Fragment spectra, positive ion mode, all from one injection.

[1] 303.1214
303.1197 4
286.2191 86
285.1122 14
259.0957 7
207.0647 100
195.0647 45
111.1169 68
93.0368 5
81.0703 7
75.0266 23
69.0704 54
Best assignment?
The ion is C17H19O5+. Estimated probability 0.95. Eluted at 8.7 min.
Possible structures (probability): mycophenolic acid, COc1c(C)c2c(c(O)c1CC=C(C)CCC(=O)O)C(=O)OC2 as [M+H-H2O]+ (30%); COc1c(C)c2c(c(O)c1CC=C(C)C=CC=O)C(=O)OC2 as [M+H]+ (in silico) (6%); other (64%)

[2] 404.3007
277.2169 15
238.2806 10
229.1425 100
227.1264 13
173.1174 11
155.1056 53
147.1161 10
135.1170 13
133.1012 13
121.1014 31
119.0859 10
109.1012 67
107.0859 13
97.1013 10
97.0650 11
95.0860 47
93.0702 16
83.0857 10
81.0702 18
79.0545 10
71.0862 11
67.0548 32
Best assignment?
Ion C21H42NO6+, likely [M+NH4]+ of C21H38O6; structure open. Estimated probability 0.93. Eluted at 8.8 min.

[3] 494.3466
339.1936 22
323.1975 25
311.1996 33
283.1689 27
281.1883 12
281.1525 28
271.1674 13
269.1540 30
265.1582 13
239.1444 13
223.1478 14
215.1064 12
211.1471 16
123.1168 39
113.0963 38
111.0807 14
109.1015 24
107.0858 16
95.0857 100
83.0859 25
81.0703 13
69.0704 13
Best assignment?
Ion C28H48NO6+, likely [M+NH4]+ of C28H44O6; structure open. Estimated probability 0.94. Eluted at 8.8 min.

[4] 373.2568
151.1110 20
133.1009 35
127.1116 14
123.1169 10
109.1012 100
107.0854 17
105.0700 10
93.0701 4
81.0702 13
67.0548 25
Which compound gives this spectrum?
The ion is C20H37O6+. Estimated probability 1.00. Eluted at 8.8 min.
Possible structures (probability): verbalactone, CCCCCC1CC(O)CC(=O)OC(CCCCC)CC(O)CC(=O)O1 as [M+H]+ (9%); 4-Hydroxy-10-methyl-2-oxecanone, CC1CCCCCC(O)CC(=O)O1 as [2M+H]+ (4%); 4-hydroxy-6-(3-methylbutyl)oxan-2-one, CC(C)CCC1CC(O)CC(=O)O1 as [2M+H]+ (4%); 4-hydroxy-6-pentyloxan-2-one, CCCCCC1CC(O)CC(=O)O1 as [2M+H]+ (3%); other (80%)

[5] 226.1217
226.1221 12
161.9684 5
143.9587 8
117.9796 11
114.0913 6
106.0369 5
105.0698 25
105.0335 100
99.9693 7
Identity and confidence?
The ion is C15H16NO+. Estimated probability 1.00. Eluted at 8.8 min.

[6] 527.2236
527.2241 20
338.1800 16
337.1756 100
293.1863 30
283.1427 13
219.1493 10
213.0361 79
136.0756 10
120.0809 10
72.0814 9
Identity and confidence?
Ion C27H36NaO9+, likely [M+Na]+ of C27H36O9; structure open. Estimated probability 0.92. Eluted at 8.9 min.

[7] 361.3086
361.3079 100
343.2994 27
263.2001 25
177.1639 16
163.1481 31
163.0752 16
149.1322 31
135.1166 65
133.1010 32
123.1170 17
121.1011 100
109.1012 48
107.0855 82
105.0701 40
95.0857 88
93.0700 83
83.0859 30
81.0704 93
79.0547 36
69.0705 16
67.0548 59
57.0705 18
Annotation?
The ion is C24H41O2+. Likely class: Fatty Acyls. Estimated probability 1.00. Eluted at 8.9 min.

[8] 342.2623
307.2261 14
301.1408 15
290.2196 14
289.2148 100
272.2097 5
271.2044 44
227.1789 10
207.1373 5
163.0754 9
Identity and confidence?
Ion C19H36NO4+, likely [M+NH4]+ of C19H32O4; structure open. Estimated probability 0.96. Eluted at 8.9 min.
Possible structures for C19H32O4 [M+NH4]+ (probability): CCCCC(O)C=CC1CCC(=O)C1CCCCCCC(=O)O (15%); CCCCCC(O)C=CC1C(O)CC2CC(CCC(=O)O)CC21 (6%); other (79%)

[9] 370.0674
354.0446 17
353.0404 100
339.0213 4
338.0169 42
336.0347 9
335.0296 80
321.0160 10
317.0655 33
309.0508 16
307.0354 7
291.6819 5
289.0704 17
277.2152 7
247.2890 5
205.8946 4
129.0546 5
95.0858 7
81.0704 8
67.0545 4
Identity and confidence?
The ion is C16H17ClNO7+. Likely class: Isocoumarins and derivatives. Estimated probability 1.00. Eluted at 8.9 min.

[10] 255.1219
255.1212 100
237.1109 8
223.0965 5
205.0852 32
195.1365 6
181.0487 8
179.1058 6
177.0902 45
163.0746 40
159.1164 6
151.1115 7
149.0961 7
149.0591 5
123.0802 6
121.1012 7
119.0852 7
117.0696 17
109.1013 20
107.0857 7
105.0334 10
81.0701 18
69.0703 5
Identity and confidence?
Ion C13H19O5+, likely [M+H]+ of C13H18O5; structure open. Estimated probability 0.93. Eluted at 8.9 min.

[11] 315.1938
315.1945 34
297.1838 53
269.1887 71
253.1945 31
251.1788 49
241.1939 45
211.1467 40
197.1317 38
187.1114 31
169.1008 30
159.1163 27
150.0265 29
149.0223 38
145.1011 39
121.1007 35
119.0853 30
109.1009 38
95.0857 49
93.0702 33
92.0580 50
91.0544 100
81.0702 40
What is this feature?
Level 3: related to the [M+H-H2O]+ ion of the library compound, CC1(C(=O)O)CCCC2(C)C1CCC13CC(CCC21)C1(CO)OC31, with -H2 (-2.0157 Da). Ion formula C20H27O3+. The formula is firmer than the structure. Eluted at 9.0 min.

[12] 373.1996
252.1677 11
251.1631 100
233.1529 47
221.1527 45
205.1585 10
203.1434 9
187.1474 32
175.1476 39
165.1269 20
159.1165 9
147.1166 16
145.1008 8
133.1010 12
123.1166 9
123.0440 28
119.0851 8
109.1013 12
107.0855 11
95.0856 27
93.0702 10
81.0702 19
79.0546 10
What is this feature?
Ion C22H29O5+, likely [M+H]+ of C22H28O5; structure open. Estimated probability 0.96. Eluted at 9.0 min.

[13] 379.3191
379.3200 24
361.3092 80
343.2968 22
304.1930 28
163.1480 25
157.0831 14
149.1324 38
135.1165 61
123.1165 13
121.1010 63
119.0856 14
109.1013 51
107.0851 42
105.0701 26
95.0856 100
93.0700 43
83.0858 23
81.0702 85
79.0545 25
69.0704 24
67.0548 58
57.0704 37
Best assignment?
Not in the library, but it fragments like FA 20:2 offset by +70.0419 = +C4H6O. So [M+H]+ of C24H42O3. The link is tentative. Eluted at 9.0 min.

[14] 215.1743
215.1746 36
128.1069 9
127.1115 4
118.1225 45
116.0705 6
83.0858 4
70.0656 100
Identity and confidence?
The ion is C11H23N2O2+. Likely class: Carboxylic acids and derivatives. Estimated probability 1.00. Eluted at 9.2 min.

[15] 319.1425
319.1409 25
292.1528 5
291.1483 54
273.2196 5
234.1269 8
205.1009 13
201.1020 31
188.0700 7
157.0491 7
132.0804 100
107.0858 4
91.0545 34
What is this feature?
Ion C20H19N2O2+, likely [M+H]+ of C20H18N2O2; structure open. Estimated probability 0.94. Eluted at 9.3 min.
Possible structures for C20H18N2O2 [M+H]+ (probability): 3,6-dibenzylidene-1,4-dimethylpiperazine-2,5-dione, Cn1c(=O)c(=Cc2ccccc2)n(C)c(=O)c1=Cc1ccccc1 (48%); other (52%)

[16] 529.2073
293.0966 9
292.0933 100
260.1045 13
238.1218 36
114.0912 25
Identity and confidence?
[M+Na]+ of C32H30N2O4: Asperphenamate, O=C(NC(COC(=O)C(Cc1ccccc1)NC(=O)c1ccccc1)Cc1ccccc1)c1ccccc1. Likely class: Carboxylic acids and derivatives. Estimated probability 0.95. Eluted at 9.4 min.
Possible structures for C32H30N2O4 [M+Na]+ (probability): Asperphenamate, O=C(NC(COC(=O)C(Cc1ccccc1)NC(=O)c1ccccc1)Cc1ccccc1)c1ccccc1 (95%); other (5%)

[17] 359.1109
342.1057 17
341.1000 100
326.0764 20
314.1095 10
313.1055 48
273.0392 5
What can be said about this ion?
Ion C19H19O7+, likely [M+H]+ of C19H18O7; structure open. Estimated probability 0.86. Eluted at 9.4 min.

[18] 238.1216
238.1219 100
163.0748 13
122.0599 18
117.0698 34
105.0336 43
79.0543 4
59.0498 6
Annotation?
The ion is C16H16NO+. Estimated probability 0.93. May be an in-source fragment of scan 16. Eluted at 9.4 min.

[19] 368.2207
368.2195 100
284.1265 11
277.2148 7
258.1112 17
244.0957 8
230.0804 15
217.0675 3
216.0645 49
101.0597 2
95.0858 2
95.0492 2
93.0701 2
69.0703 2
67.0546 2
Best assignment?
The ion is C23H30NO3+. Estimated probability 1.00. Eluted at 9.5 min.

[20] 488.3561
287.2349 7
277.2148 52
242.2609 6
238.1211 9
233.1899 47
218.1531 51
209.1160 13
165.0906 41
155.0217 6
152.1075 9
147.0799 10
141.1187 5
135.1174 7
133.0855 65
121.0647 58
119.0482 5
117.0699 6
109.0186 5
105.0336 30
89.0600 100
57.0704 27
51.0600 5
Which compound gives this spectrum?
The ion is C26H50NO7+. Estimated probability 1.00. Eluted at 9.5 min.

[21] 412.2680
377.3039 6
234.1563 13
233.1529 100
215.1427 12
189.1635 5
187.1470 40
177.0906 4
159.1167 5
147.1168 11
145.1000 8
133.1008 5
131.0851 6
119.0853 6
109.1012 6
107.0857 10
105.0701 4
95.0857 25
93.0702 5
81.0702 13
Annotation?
Ion C22H38NO6+, likely [M+NH4]+ of C22H34O6; structure open. Likely class: Prenol lipids. Estimated probability 0.98. Eluted at 9.5 min.

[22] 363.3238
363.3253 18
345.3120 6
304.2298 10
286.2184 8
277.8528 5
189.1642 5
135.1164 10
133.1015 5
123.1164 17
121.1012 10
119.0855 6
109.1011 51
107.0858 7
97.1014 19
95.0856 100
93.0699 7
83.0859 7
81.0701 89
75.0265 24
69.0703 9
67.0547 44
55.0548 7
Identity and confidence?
The ion is C24H43O2+. Likely class: Fatty Acyls. Estimated probability 0.98. Eluted at 9.6 min.

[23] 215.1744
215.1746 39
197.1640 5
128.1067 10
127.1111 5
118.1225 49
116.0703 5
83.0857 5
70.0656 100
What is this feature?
The ion is C11H23N2O2+. Likely class: Carboxylic acids and derivatives. Estimated probability 1.00. Eluted at 9.6 min.

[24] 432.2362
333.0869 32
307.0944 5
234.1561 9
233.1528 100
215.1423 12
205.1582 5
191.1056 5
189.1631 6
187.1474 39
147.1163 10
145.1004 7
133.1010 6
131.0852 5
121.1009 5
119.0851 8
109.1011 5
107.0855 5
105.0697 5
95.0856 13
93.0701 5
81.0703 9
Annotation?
Ion C24H34NO6+, likely [M+NH4]+ of C24H30O6; structure open. Estimated probability 0.97. Eluted at 9.6 min.

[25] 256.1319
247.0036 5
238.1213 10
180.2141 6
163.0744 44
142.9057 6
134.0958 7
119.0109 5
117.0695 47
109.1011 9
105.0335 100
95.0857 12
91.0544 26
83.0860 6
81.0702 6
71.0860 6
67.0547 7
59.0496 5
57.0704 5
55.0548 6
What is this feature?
Ion C16H18NO2+, likely [M+H]+ of C16H17NO2; structure open. Likely class: Benzene and substituted derivatives. Estimated probability 0.93. Eluted at 9.6 min.

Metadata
Listed for the study as a whole: Bacteria, Fungi
MS platform: Q Exactive Plus
Setting: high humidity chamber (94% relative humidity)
Material: building material coupon swab
Dataset: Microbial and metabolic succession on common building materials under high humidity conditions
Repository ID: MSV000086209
